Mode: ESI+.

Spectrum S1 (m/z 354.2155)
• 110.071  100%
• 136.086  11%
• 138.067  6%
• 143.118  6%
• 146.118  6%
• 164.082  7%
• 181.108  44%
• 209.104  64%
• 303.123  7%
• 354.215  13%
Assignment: Ion C16H28N5O4+, likely [M+H]+ of C16H27N5O4; structure open. Likely class: Polypeptides. RT 73 s.
Annotated peaks: m/z 110.071 C5H8N3+; m/z 136.086 C7H10N3+; m/z 138.067 C6H8N3O+; m/z 143.118 C7H15N2O+; m/z 146.118 C7H16NO2+; m/z 164.082 C8H10N3O+ loss of C8H18N2O3; m/z 181.108 C8H13N4O+ loss of C8H15NO3; m/z 209.104 C9H13N4O2+ loss of C7H15NO2; m/z 354.215 C16H28N5O4+ (precursor)

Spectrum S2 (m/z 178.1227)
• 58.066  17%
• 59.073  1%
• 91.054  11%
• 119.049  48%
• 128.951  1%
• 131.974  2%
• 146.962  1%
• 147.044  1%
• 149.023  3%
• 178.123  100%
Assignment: The ion is C11H16NO+. RT 75 s.
Chance of each structure for C11H16NO [M]+: (3-formylphenyl)methyl-trimethylazanium, C[N+](C)(C)Cc1cccc(C=O)c1 0.30; (2-formylphenyl)methyl-trimethylazanium, C[N+](C)(C)Cc1ccccc1C=O 0.27; trimethyl(phenacyl)azanium, C[N+](C)(C)CC(=O)c1ccccc1 0.16; (4-formylphenyl)methyl-trimethylazanium, C[N+](C)(C)Cc1ccc(C=O)cc1 0.04; something else 0.23
Annotated peaks: m/z 58.066 C3H8N+ loss of C8H8O; m/z 91.054 C7H7+ loss of C4H9NO; m/z 119.049 C8H7O+ loss of C3H9N; m/z 178.123 C11H16NO+ (precursor)

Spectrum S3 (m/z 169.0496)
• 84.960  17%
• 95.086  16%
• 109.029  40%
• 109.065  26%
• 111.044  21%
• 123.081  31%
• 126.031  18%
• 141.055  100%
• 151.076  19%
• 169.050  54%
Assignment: Ion C8H9O4+, likely [M+H]+ of C8H8O4; structure open. RT 81 s.
Chance of each structure for C8H8O4 [M+H]+: 2,6-Dimethoxyquinone, COC1=CC(=O)C=C(OC)C1=O 0.18; 2,5-Dimethoxy-1,4-benzoquinone, COC1=CC(=O)C(OC)=CC1=O 0.14; 4,5-dimethoxycyclohexa-3,5-diene-1,2-dione, COC1=CC(=O)C(=O)C=C1OC 0.05; 3,5-dimethoxycyclohexa-3,5-diene-1,2-dione, COC1=CC(=O)C(=O)C(OC)=C1 0.04; something else 0.59
Annotated peaks: m/z 109.029 C6H5O2+ loss of C2H4O2; m/z 111.044 C6H7O2+ loss of C2H2O2; m/z 126.031 C6H6O3+•; m/z 141.055 C7H9O3+ loss of CO; m/z 169.050 C8H9O4+ (precursor)

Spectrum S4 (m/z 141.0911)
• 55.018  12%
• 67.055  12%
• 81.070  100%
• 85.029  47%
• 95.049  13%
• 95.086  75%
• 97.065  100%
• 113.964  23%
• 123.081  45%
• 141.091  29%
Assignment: The ion is C8H13O2+. RT 84 s.
Annotated peaks: m/z 55.018 C3H3O+ loss of C5H10O; m/z 67.055 C5H7+ loss of C3H6O2; m/z 81.070 C6H9+ loss of C2H4O2; m/z 85.029 C4H5O2+ loss of C4H8; m/z 95.049 C6H7O+ loss of C2H6O; m/z 95.086 C7H11+ loss of CH2O2; m/z 97.065 C6H9O+ loss of C2H4O; m/z 141.091 C8H13O2+ (precursor)

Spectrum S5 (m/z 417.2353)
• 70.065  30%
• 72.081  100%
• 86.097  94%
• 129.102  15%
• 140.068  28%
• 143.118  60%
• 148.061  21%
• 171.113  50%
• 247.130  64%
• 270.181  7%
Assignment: Ion C18H33N4O7+, likely [M+H]+ of C18H32N4O7; structure open. Likely class: Polypeptides. RT 84 s.
Chance of each structure for C18H32N4O7 [M+H]+: CC(C)CC(NC(=O)CN)C(=O)NC(C(=O)NC(CCC(=O)O)C(=O)O)C(C)C (in silico) 0.10; CCC(C)C(NC(=O)CN)C(=O)NC(C(=O)NC(CCC(=O)O)C(=O)O)C(C)C (in silico) 0.03; something else 0.87
Annotated peaks: m/z 70.065 C4H8N+; m/z 72.081 C4H10N+; m/z 86.097 C5H12N+; m/z 129.102 C6H13N2O+; m/z 143.118 C7H15N2O+; m/z 148.061 C5H10NO4+; m/z 171.113 C8H15N2O2+; m/z 247.130 C10H19N2O5+ loss of C8H14N2O2; m/z 270.181 C13H24N3O3+ loss of C5H9NO4

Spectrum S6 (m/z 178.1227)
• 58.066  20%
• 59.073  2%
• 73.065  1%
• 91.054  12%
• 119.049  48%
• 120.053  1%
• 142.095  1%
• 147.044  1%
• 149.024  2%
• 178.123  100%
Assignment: The ion is C11H16NO+. Likely class: Benzene and substituted derivatives. RT 86 s.
Chance of each structure for C11H16NO [M]+: (3-formylphenyl)methyl-trimethylazanium, C[N+](C)(C)Cc1cccc(C=O)c1 0.31; (2-formylphenyl)methyl-trimethylazanium, C[N+](C)(C)Cc1ccccc1C=O 0.27; trimethyl(phenacyl)azanium, C[N+](C)(C)CC(=O)c1ccccc1 0.16; (4-formylphenyl)methyl-trimethylazanium, C[N+](C)(C)Cc1ccc(C=O)cc1 0.04; something else 0.22
Annotated peaks: m/z 58.066 C3H8N+ loss of C8H8O; m/z 91.054 C7H7+ loss of C4H9NO; m/z 119.049 C8H7O+ loss of C3H9N; m/z 178.123 C11H16NO+ (precursor)

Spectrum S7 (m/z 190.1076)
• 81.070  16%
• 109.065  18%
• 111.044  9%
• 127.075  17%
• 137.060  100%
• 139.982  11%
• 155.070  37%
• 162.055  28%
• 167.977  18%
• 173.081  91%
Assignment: Ion C8H16NO4+, likely [M+NH4]+ of C8H12O4; structure open. RT 86 s.
Annotated peaks: m/z 81.070 C6H9+ loss of C2H7NO4; m/z 109.065 C7H9O+ loss of CH7NO3; m/z 111.044 C6H7O2+ loss of C2H9NO2; m/z 127.075 C7H11O2+ loss of CH5NO2; m/z 137.060 C8H9O2+ loss of 2 H2O + NH3; m/z 155.070 C8H11O3+ loss of H2O + NH3; m/z 173.081 C8H13O4+ loss of NH3

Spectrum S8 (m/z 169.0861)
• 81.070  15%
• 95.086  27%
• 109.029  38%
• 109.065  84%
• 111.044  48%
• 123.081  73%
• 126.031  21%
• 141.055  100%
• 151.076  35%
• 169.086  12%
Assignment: The ion is C9H13O3+. RT 90 s.
Annotated peaks: m/z 81.070 C6H9+ loss of C3H4O3; m/z 95.086 C7H11+ loss of C2H2O3; m/z 109.029 C6H5O2+ loss of C3H8O; m/z 109.065 C7H9O+ loss of C2H4O2; m/z 111.044 C6H7O2+ loss of C3H6O; m/z 126.031 C6H6O3+•; m/z 141.055 C7H9O3+ loss of C2H4; m/z 151.076 C9H11O2+ loss of H2O; m/z 169.086 C9H13O3+ (precursor)

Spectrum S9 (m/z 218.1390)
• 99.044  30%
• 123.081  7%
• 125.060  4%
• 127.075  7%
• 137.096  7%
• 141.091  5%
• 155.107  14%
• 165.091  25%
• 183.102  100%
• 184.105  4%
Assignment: Ion C10H20NO4+, likely [M+NH4]+ of C10H16O4; structure open. RT 93 s.
Chance of each structure for C10H16O4 [M+NH4]+: 6,9-dioxo-decanoic acid, CC(=O)CCC(=O)CCCCC(=O)O 0.18; something else 0.82
Annotated peaks: m/z 99.044 C5H7O2+ loss of C5H13NO2; m/z 125.060 C7H9O2+ loss of C3H11NO2; m/z 127.075 C7H11O2+ loss of C3H9NO2; m/z 137.096 C9H13O+ loss of CH7NO3; m/z 141.091 C8H13O2+ loss of C2H7NO2; m/z 155.107 C9H15O2+ loss of CH5NO2; m/z 165.091 C10H13O2+ loss of 2 H2O + NH3; m/z 183.102 C10H15O3+ loss of H2O + NH3

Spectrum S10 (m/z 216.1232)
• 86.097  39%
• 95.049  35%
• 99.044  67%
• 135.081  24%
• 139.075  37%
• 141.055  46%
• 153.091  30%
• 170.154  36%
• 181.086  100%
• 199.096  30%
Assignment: The ion is C10H18NO4+. RT 94 s.
Annotated peaks: m/z 95.049 C6H7O+ loss of C4H11NO3; m/z 99.044 C5H7O2+ loss of C5H11NO2; m/z 135.081 C9H11O+ loss of CH7NO3; m/z 139.075 C8H11O2+ loss of C2H7NO2; m/z 141.055 C7H9O3+ loss of C3H9NO; m/z 153.091 C9H13O2+ loss of CH5NO2; m/z 181.086 C10H13O3+ loss of H2O + NH3; m/z 199.096 C10H15O4+ loss of NH3

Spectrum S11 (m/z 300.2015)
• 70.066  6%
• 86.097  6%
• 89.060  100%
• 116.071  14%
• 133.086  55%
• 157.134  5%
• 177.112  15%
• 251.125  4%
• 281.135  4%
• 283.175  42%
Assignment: Hexaethylene glycol, OCCOCCOCCOCCOCCOCCO; C12H26O7, [M+NH4]+. No standard was run. Likely class: Organooxygen compounds. RT 94 s.
Chance of each structure for C12H26O7 [M+NH4]+: Hexaethylene glycol, OCCOCCOCCOCCOCCOCCO 0.92; something else 0.08
Annotated peaks: m/z 89.060 C4H9O2+ (piece *CCOCCO); m/z 283.175 C12H27O7+ loss of NH3

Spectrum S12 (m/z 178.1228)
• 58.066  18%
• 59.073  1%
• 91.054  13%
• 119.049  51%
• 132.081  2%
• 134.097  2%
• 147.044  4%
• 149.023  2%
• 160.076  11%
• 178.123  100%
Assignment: The ion is C11H16NO+. RT 97 s.
Chance of each structure for C11H16NO [M]+: (2-formylphenyl)methyl-trimethylazanium, C[N+](C)(C)Cc1ccccc1C=O 0.16; trimethyl(phenacyl)azanium, C[N+](C)(C)CC(=O)c1ccccc1 0.09; (3-formylphenyl)methyl-trimethylazanium, C[N+](C)(C)Cc1cccc(C=O)c1 0.06; something else 0.69
Annotated peaks: m/z 58.066 C3H8N+ loss of C8H8O; m/z 91.054 C7H7+ loss of C4H9NO; m/z 119.049 C8H7O+ loss of C3H9N; m/z 132.081 C9H10N+ loss of C2H6O; m/z 134.097 C9H12N+ loss of C2H4O; m/z 178.123 C11H16NO+ (precursor)

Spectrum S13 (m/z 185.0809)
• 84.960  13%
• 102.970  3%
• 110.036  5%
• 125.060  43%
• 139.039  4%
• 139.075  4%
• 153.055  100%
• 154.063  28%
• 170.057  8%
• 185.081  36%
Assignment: Putatively 3,4,5-Trimethoxyphenol (C9H12O4, [M+H]+): COc1cc(O)cc(OC)c1OC. Belongs to Phenols. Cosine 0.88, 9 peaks. RT 100 s.
Annotated peaks: m/z 125.060 C7H9O2+ loss of C2H4O2; m/z 139.039 C7H7O3+ loss of C2H6O; m/z 153.055 C8H9O3+ loss of CH4O; m/z 154.063 C8H10O3+•; m/z 185.081 C9H13O4+ (precursor)

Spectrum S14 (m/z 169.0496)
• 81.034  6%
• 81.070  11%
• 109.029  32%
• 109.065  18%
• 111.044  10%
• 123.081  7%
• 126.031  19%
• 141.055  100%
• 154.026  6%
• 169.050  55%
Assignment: Ion C8H9O4+, likely [M+H]+ of C8H8O4; structure open. RT 103 s.
Chance of each structure for C8H8O4 [M+H]+: 2,6-Dimethoxyquinone, COC1=CC(=O)C=C(OC)C1=O 0.30; 2,5-Dimethoxy-1,4-benzoquinone, COC1=CC(=O)C(OC)=CC1=O 0.17; 4,5-dimethoxycyclohexa-3,5-diene-1,2-dione, COC1=CC(=O)C(=O)C=C1OC 0.09; 3,5-dimethoxycyclohexa-3,5-diene-1,2-dione, COC1=CC(=O)C(=O)C(OC)=C1 0.05; something else 0.39
Annotated peaks: m/z 81.034 C5H5O+ loss of C3H4O3; m/z 81.070 C6H9+ loss of C2O4; m/z 109.029 C6H5O2+ loss of C2H4O2; m/z 111.044 C6H7O2+ loss of C2H2O2; m/z 126.031 C6H6O3+•; m/z 141.055 C7H9O3+ loss of CO; m/z 169.050 C8H9O4+ (precursor)

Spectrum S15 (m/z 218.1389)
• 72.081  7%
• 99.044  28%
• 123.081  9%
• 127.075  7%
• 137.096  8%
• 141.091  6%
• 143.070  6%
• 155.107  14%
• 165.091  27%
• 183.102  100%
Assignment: Ion C10H20NO4+, likely [M+NH4]+ of C10H16O4; structure open. RT 104 s.
Chance of each structure for C10H16O4 [M+NH4]+: 6,9-dioxo-decanoic acid, CC(=O)CCC(=O)CCCCC(=O)O 0.17; something else 0.83
Annotated peaks: m/z 99.044 C5H7O2+ loss of C5H13NO2; m/z 127.075 C7H11O2+ loss of C3H9NO2; m/z 137.096 C9H13O+ loss of CH7NO3; m/z 141.091 C8H13O2+ loss of C2H7NO2; m/z 143.070 C7H11O3+ loss of C3H9NO; m/z 155.107 C9H15O2+ loss of CH5NO2; m/z 165.091 C10H13O2+ loss of 2 H2O + NH3; m/z 183.102 C10H15O3+ loss of H2O + NH3

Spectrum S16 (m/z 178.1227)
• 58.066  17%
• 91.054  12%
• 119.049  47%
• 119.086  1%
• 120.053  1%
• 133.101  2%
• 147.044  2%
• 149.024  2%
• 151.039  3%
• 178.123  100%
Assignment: The ion is C11H16NO+. RT 108 s.
Chance of each structure for C11H16NO [M]+: (2-formylphenyl)methyl-trimethylazanium, C[N+](C)(C)Cc1ccccc1C=O 0.16; trimethyl(phenacyl)azanium, C[N+](C)(C)CC(=O)c1ccccc1 0.09; (3-formylphenyl)methyl-trimethylazanium, C[N+](C)(C)Cc1cccc(C=O)c1 0.06; something else 0.69
Annotated peaks: m/z 58.066 C3H8N+ loss of C8H8O; m/z 91.054 C7H7+ loss of C4H9NO; m/z 119.049 C8H7O+ loss of C3H9N; m/z 178.123 C11H16NO+ (precursor)

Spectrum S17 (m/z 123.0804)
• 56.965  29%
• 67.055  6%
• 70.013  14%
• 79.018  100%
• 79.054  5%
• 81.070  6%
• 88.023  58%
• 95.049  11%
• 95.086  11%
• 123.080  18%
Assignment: Ion C8H11O+, likely [M+H]+ of C8H10O; structure open. RT 111 s.
Annotated peaks: m/z 67.055 C5H7+ loss of C3H4O; m/z 79.018 C5H3O+ loss of C3H8; m/z 79.054 C6H7+ loss of C2H4O; m/z 81.070 C6H9+ loss of C2H2O; m/z 95.049 C6H7O+ loss of C2H4; m/z 95.086 C7H11+ loss of CO

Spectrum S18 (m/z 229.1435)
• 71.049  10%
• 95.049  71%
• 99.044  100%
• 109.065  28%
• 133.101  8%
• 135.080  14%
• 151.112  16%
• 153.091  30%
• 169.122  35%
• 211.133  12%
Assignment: Ion C12H21O4+, likely [M+H]+ of C12H20O4; structure open. RT 115 s.
Annotated peaks: m/z 71.049 C4H7O+ loss of C8H14O3; m/z 95.049 C6H7O+ loss of C6H14O3; m/z 99.044 C5H7O2+ loss of C7H14O2; m/z 109.065 C7H9O+ loss of C5H12O3; m/z 135.080 C9H11O+ loss of C3H10O3; m/z 151.112 C10H15O+ loss of C2H6O3; m/z 153.091 C9H13O2+ loss of C3H8O2; m/z 169.122 C10H17O2+ loss of C2H4O2; m/z 211.133 C12H19O3+ loss of H2O

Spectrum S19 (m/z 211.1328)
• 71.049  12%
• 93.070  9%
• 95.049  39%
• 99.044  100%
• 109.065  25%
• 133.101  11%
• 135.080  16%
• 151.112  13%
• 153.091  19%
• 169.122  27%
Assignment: The ion is C12H19O3+. RT 116 s.
Annotated peaks: m/z 71.049 C4H7O+ loss of C8H12O2; m/z 93.070 C7H9+ loss of C5H10O3; m/z 95.049 C6H7O+ loss of C6H12O2; m/z 99.044 C5H7O2+ loss of C7H12O; m/z 109.065 C7H9O+ loss of C5H10O2; m/z 135.080 C9H11O+ loss of C3H8O2; m/z 151.112 C10H15O+ loss of C2H4O2; m/z 153.091 C9H13O2+ loss of C3H6O; m/z 169.122 C10H17O2+ loss of C2H2O

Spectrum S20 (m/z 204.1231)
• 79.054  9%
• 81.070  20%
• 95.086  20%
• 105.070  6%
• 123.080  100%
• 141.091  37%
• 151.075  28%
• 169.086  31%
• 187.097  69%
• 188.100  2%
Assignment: The ion is C9H18NO4+. RT 121 s.
Annotated peaks: m/z 79.054 C6H7+ loss of C3H11NO4; m/z 81.070 C6H9+ loss of C3H9NO4; m/z 95.086 C7H11+ loss of C2H7NO4; m/z 105.070 C8H9+ loss of CH9NO4; m/z 141.091 C8H13O2+ loss of CH5NO2; m/z 151.075 C9H11O2+ loss of 2 H2O + NH3; m/z 169.086 C9H13O3+ loss of H2O + NH3; m/z 187.097 C9H15O4+ loss of NH3

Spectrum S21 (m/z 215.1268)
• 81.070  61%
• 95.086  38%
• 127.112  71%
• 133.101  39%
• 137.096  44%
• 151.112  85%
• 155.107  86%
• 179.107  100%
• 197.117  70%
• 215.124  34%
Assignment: Ion C11H19O4+, likely [M+H]+ of C11H18O4; structure open. RT 121 s.
Annotated peaks: m/z 81.070 C6H9+ loss of C5H10O4; m/z 95.086 C7H11+ loss of C4H8O4; m/z 127.112 C8H15O+ loss of C3H4O3; m/z 137.096 C9H13O+ loss of C2H6O3; m/z 151.112 C10H15O+ loss of CH2O2 + H2O; m/z 155.107 C9H15O2+ loss of C2H4O2; m/z 179.107 C11H15O2+ loss of 2 H2O; m/z 197.117 C11H17O3+ loss of H2O

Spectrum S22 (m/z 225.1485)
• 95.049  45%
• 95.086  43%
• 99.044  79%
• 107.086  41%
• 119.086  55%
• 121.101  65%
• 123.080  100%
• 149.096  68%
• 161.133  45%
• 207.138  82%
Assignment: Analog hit: 7-methylidene-10-oxo-4-propan-2-ylundec-5-enoic acid | C=C(C=CC(CCC(=O)O)C(C)C)CCC(C)=O | [M+H]+ | delta -28.0313 | -C2H4. Ion C13H21O3+, neutral C13H20O3. Treat the relationship as a lead only. RT 121 s.
Annotated peaks: m/z 95.049 C6H7O+ loss of C7H14O2; m/z 95.086 C7H11+ loss of C6H10O3; m/z 99.044 C5H7O2+ loss of C8H14O; m/z 107.086 C8H11+ loss of C5H10O3; m/z 119.086 C9H11+ loss of C4H10O3; m/z 149.096 C10H13O+ loss of C3H8O2; m/z 161.133 C12H17+ loss of CH2O2 + H2O; m/z 207.138 C13H19O2+ loss of H2O

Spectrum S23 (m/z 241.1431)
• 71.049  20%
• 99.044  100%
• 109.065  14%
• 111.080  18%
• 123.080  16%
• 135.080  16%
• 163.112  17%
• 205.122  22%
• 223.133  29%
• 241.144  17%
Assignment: The ion is C13H21O4+. RT 123 s.
Annotated peaks: m/z 71.049 C4H7O+ loss of C9H14O3; m/z 99.044 C5H7O2+ loss of C8H14O2; m/z 109.065 C7H9O+ loss of C6H12O3; m/z 111.080 C7H11O+ loss of C6H10O3; m/z 135.080 C9H11O+ loss of C4H10O3; m/z 163.112 C11H15O+ loss of C2H6O3; m/z 205.122 C13H17O2+ loss of 2 H2O; m/z 223.133 C13H19O3+ loss of H2O; m/z 241.144 C13H21O4+ (precursor)

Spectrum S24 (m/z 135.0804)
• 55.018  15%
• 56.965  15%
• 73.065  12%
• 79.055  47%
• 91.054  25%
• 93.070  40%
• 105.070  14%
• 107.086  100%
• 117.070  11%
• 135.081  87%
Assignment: The ion is C9H11O+. RT 126 s.
Annotated peaks: m/z 55.018 C3H3O+ loss of C6H8; m/z 79.055 C6H7+ loss of C3H4O; m/z 91.054 C7H7+ loss of C2H4O; m/z 93.070 C7H9+ loss of C2H2O; m/z 105.070 C8H9+ loss of CH2O; m/z 107.086 C8H11+ loss of CO; m/z 117.070 C9H9+ loss of H2O; m/z 135.081 C9H11O+ (precursor)

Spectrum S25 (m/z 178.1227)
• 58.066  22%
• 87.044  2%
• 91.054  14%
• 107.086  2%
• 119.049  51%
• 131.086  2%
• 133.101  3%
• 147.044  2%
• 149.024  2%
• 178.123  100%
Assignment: The ion is C11H16NO+. RT 130 s.
Chance of each structure for C11H16NO [M]+: (2-formylphenyl)methyl-trimethylazanium, C[N+](C)(C)Cc1ccccc1C=O 0.16; trimethyl(phenacyl)azanium, C[N+](C)(C)CC(=O)c1ccccc1 0.09; (3-formylphenyl)methyl-trimethylazanium, C[N+](C)(C)Cc1cccc(C=O)c1 0.06; something else 0.69
Annotated peaks: m/z 58.066 C3H8N+ loss of C8H8O; m/z 91.054 C7H7+ loss of C4H9NO; m/z 107.086 C8H11+ loss of C3H5NO; m/z 119.049 C8H7O+ loss of C3H9N; m/z 178.123 C11H16NO+ (precursor)

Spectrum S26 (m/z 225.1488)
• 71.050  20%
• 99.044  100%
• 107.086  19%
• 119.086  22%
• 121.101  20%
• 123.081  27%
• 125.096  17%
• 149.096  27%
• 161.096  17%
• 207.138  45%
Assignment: The ion is C13H21O3+. RT 132 s.
Annotated peaks: m/z 71.050 C4H7O+ loss of C9H14O2; m/z 99.044 C5H7O2+ loss of C8H14O; m/z 107.086 C8H11+ loss of C5H10O3; m/z 119.086 C9H11+ loss of C4H10O3; m/z 149.096 C10H13O+ loss of C3H8O2; m/z 161.096 C11H13O+ loss of C2H8O2; m/z 207.138 C13H19O2+ loss of H2O

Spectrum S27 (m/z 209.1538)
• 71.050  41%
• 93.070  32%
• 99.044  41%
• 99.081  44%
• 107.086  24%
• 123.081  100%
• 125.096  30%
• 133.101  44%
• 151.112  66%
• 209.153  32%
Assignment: Formula only (level 4): ion C13H21O2+; adduct uncertain. RT 138 s.
Annotated peaks: m/z 71.050 C4H7O+ loss of C9H14O; m/z 93.070 C7H9+ loss of C6H12O2; m/z 99.044 C5H7O2+ loss of C8H14; m/z 99.081 C6H11O+ loss of C7H10O; m/z 107.086 C8H11+ loss of C5H10O2; m/z 151.112 C10H15O+ loss of C3H6O; m/z 209.153 C13H21O2+ (precursor)

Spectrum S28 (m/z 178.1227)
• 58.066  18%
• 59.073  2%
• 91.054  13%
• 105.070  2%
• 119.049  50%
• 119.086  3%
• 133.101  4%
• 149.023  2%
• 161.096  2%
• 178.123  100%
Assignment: The ion is C11H16NO+. RT 141 s.
Chance of each structure for C11H16NO [M]+: (2-formylphenyl)methyl-trimethylazanium, C[N+](C)(C)Cc1ccccc1C=O 0.16; trimethyl(phenacyl)azanium, C[N+](C)(C)CC(=O)c1ccccc1 0.09; (3-formylphenyl)methyl-trimethylazanium, C[N+](C)(C)Cc1cccc(C=O)c1 0.06; something else 0.69
Annotated peaks: m/z 58.066 C3H8N+ loss of C8H8O; m/z 91.054 C7H7+ loss of C4H9NO; m/z 119.049 C8H7O+ loss of C3H9N; m/z 119.086 C9H11+ loss of C2H5NO; m/z 161.096 C11H13O+ loss of NH3; m/z 178.123 C11H16NO+ (precursor)

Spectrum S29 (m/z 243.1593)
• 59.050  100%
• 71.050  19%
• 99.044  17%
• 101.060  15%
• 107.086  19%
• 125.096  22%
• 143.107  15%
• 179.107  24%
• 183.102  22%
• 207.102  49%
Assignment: The ion is C13H23O4+. RT 146 s.
Annotated peaks: m/z 59.050 C3H7O+ loss of C10H16O3; m/z 71.050 C4H7O+ loss of C9H16O3; m/z 99.044 C5H7O2+ loss of C8H16O2; m/z 101.060 C5H9O2+ loss of C8H14O2; m/z 107.086 C8H11+ loss of C5H12O4; m/z 143.107 C8H15O2+ loss of C5H8O2; m/z 179.107 C11H15O2+ loss of C2H8O2; m/z 183.102 C10H15O3+ loss of C3H8O

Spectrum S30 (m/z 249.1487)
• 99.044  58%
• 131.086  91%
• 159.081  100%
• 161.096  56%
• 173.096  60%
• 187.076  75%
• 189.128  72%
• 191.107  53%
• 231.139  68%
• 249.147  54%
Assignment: The ion is C15H21O3+. RT 147 s.
Annotated peaks: m/z 99.044 C5H7O2+ loss of C10H14O; m/z 131.086 C10H11+ loss of C5H10O3; m/z 159.081 C11H11O+ loss of C4H10O2; m/z 161.096 C11H13O+ loss of C4H8O2; m/z 173.096 C12H13O+ loss of C3H8O2; m/z 187.076 C12H11O2+ loss of C3H10O; m/z 189.128 C13H17O+ loss of C2H4O2; m/z 191.107 C12H15O2+ loss of C3H6O; m/z 231.139 C15H19O2+ loss of H2O; m/z 249.147 C15H21O3+ (precursor)

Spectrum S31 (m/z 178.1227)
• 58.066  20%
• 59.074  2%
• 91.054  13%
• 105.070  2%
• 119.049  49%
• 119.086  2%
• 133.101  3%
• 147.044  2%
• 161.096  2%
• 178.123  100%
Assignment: The ion is C11H16NO+. RT 151 s.
Chance of each structure for C11H16NO [M]+: (2-formylphenyl)methyl-trimethylazanium, C[N+](C)(C)Cc1ccccc1C=O 0.16; trimethyl(phenacyl)azanium, C[N+](C)(C)CC(=O)c1ccccc1 0.09; (3-formylphenyl)methyl-trimethylazanium, C[N+](C)(C)Cc1cccc(C=O)c1 0.06; something else 0.69
Annotated peaks: m/z 58.066 C3H8N+ loss of C8H8O; m/z 91.054 C7H7+ loss of C4H9NO; m/z 119.049 C8H7O+ loss of C3H9N; m/z 178.123 C11H16NO+ (precursor)

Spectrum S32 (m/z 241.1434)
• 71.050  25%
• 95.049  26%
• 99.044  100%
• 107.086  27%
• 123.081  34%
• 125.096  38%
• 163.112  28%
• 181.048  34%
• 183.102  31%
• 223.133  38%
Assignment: Ion C13H21O4+, likely [M+H]+ of C13H20O4; structure open. RT 152 s.
Annotated peaks: m/z 71.050 C4H7O+ loss of C9H14O3; m/z 95.049 C6H7O+ loss of C7H14O3; m/z 99.044 C5H7O2+ loss of C8H14O2; m/z 107.086 C8H11+ loss of C5H10O4; m/z 163.112 C11H15O+ loss of C2H6O3; m/z 183.102 C10H15O3+ loss of C3H6O; m/z 223.133 C13H19O3+ loss of H2O

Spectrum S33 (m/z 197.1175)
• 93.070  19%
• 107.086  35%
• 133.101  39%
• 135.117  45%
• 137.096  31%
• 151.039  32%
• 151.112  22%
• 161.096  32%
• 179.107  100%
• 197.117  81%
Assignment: Level 3: C11H16O3 | [M+H]+ | Loliolide or isomer | CC1(C)CC(O)CC2(C)OC(=O)C=C12. Class: Organoheterocyclic compounds / Benzofurans. RT 154 s.
Annotated peaks: m/z 93.070 C7H9+ loss of C4H8O3; m/z 107.086 C8H11+ loss of C3H6O3; m/z 135.117 C10H15+ loss of CH2O3; m/z 137.096 C9H13O+ loss of C2H4O2; m/z 151.112 C10H15O+ loss of CH2O2; m/z 161.096 C11H13O+ loss of 2 H2O; m/z 179.107 C11H15O2+ loss of H2O; m/z 197.117 C11H17O3+ (precursor)

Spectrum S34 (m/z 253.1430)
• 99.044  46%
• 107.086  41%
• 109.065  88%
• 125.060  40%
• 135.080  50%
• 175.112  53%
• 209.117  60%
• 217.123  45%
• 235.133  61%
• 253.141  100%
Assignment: No annotation. RT 155 s.

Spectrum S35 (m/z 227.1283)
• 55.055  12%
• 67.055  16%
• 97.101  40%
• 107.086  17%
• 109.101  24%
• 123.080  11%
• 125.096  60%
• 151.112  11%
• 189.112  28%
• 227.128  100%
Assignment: The ion is C12H19O4+. RT 157 s.
Annotated peaks: m/z 55.055 C4H7+ loss of C8H12O4; m/z 67.055 C5H7+ loss of C7H12O4; m/z 97.101 C7H13+ loss of C5H6O4; m/z 107.086 C8H11+ loss of C4H8O4; m/z 109.101 C8H13+ loss of C4H6O4; m/z 151.112 C10H15O+ loss of C2H4O3; m/z 189.112 C9H17O4+ loss of C3H2; m/z 227.128 C12H19O4+ (precursor)

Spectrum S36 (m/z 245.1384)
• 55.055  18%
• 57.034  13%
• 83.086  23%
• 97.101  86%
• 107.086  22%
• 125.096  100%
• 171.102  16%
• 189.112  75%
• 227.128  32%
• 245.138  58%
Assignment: The ion is C12H21O5+. RT 157 s.
Annotated peaks: m/z 55.055 C4H7+ loss of C8H14O5; m/z 57.034 C3H5O+ loss of C9H16O4; m/z 83.086 C6H11+ loss of C6H10O5; m/z 97.101 C7H13+ loss of C5H8O5; m/z 107.086 C8H11+ loss of C4H10O5; m/z 171.102 C9H15O3+ loss of C3H6O2; m/z 189.112 C9H17O4+ loss of C3H4O; m/z 227.128 C12H19O4+ loss of H2O; m/z 245.138 C12H21O5+ (precursor)

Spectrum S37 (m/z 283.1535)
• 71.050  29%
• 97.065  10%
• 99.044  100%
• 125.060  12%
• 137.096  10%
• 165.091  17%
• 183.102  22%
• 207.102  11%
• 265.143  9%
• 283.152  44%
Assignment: The ion is C15H23O5+. RT 161 s.
Annotated peaks: m/z 71.050 C4H7O+; m/z 97.065 C6H9O+ loss of C9H14O4; m/z 99.044 C5H7O2+ loss of C10H16O3; m/z 125.060 C7H9O2+ loss of C8H14O3; m/z 137.096 C9H13O+ loss of C6H10O4; m/z 165.091 C10H13O2+ loss of C5H10O3; m/z 183.102 C10H15O3+ loss of C5H8O2; m/z 207.102 C12H15O3+ loss of C3H8O2; m/z 265.143 C15H21O4+ loss of H2O; m/z 283.152 C15H23O5+ (precursor)

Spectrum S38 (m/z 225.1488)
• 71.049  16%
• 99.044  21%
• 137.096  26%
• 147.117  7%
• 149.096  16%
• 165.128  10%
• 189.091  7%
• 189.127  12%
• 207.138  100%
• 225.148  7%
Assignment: The ion is C13H21O3+. RT 161 s.
Annotated peaks: m/z 71.049 C4H7O+ loss of C9H14O2; m/z 99.044 C5H7O2+ loss of C8H14O; m/z 137.096 C9H13O+ loss of C4H8O2; m/z 147.117 C11H15+ loss of C2H6O3; m/z 149.096 C10H13O+ loss of C3H8O2; m/z 165.128 C11H17O+ loss of C2H4O2; m/z 189.127 C13H17O+ loss of 2 H2O; m/z 207.138 C13H19O2+ loss of H2O; m/z 225.148 C13H21O3+ (precursor)

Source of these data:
Organism: Homo sapiens
Acquired on: Q Exactive
Run details: clinical group: healthy; material: vagina; extract: ethanol-water (9:1); method: C18 positive ESI, Q Exactive
Dataset: Amerindians UrbanizationGradient
